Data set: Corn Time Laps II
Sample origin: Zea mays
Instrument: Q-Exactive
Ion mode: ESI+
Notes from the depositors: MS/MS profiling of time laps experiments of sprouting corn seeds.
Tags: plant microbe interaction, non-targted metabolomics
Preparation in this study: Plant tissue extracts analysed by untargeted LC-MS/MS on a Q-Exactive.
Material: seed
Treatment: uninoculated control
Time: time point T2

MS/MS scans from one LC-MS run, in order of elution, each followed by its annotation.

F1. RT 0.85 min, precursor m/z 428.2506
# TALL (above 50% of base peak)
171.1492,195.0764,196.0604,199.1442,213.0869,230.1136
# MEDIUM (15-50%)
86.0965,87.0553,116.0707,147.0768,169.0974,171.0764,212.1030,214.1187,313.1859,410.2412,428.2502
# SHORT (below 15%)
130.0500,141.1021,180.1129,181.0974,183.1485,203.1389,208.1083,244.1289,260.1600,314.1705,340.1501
Ion C19H34N5O6+, likely [M+H]+ of C19H33N5O6; structure open.
Annotated peaks: 428.2502: C19H34N5O6+ precursor; 410.2412: C19H32N5O5+; 340.1501: C15H22N3O6+; 314.1705: C14H24N3O5+; 313.1859: C14H25N4O4+; 260.1600: C11H22N3O4+; 244.1289: C10H18N3O4+; 230.1136: C9H16N3O4+; 214.1187: C9H16N3O3+; 213.0869: C9H13N2O4+; 212.1030: C9H14N3O3+; 208.1083: C10H14N3O2+; 203.1389: C9H19N2O3+; 199.1442: C10H19N2O2+; 196.0604: C9H10NO4+; 195.0764: C9H11N2O3+; 183.1485: C10H19N2O+; 181.0974: C9H13N2O2+; 180.1129: C9H14N3O+; 171.1492: C9H19N2O+; 171.0764: C7H11N2O3+; 169.0974: C8H13N2O2+; 147.0768: C5H11N2O3+; 141.1021: C7H13N2O+; 130.0500: C5H8NO3+; 116.0707: C5H10NO2+; 87.0553: C3H7N2O+; 86.0965: C5H12N+

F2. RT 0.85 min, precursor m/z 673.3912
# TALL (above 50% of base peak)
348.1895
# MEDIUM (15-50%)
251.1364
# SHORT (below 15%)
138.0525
Composition C32H54N6NaO8+; not identified further. Likely class: Polypeptides.
Annotated peaks: 348.1895: C16H27N3NaO4+; 251.1364: C11H20N2NaO3+; 138.0525: C5H9NNaO2+

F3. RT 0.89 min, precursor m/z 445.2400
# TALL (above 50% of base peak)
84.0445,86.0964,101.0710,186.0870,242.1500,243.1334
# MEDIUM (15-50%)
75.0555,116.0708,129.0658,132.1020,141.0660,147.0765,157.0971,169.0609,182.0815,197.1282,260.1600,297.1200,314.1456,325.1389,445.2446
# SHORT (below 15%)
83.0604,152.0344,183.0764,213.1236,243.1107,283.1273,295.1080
Ion C18H33N6O7+, likely [M+H]+ of C18H32N6O7; structure open. Likely class: Polypeptides.
Annotated peaks: 445.2446: C18H33N6O7+ precursor; 325.1389: C15H21N2O6+; 314.1456: C12H20N5O5+; 297.1200: C12H17N4O5+; 283.1273: C11H17N5O4+•; 260.1600: C11H22N3O4+; 243.1334: C11H19N2O4+; 242.1500: C11H20N3O3+; 213.1236: C10H17N2O3+; 197.1282: C10H17N2O2+; 186.0870: C7H12N3O3+; 183.0764: C8H11N2O3+; 182.0815: C9H12NO3+; 169.0609: C7H9N2O3+; 157.0971: C7H13N2O2+; 152.0344: C7H6NO3+; 147.0765: C5H11N2O3+; 141.0660: C6H9N2O2+; 132.1020: C6H14NO2+; 129.0658: C5H9N2O2+; 116.0708: C5H10NO2+; 101.0710: C4H9N2O+; 86.0964: C5H12N+; 84.0445: C4H6NO+; 83.0604: C4H7N2+; 75.0555: C2H7N2O+
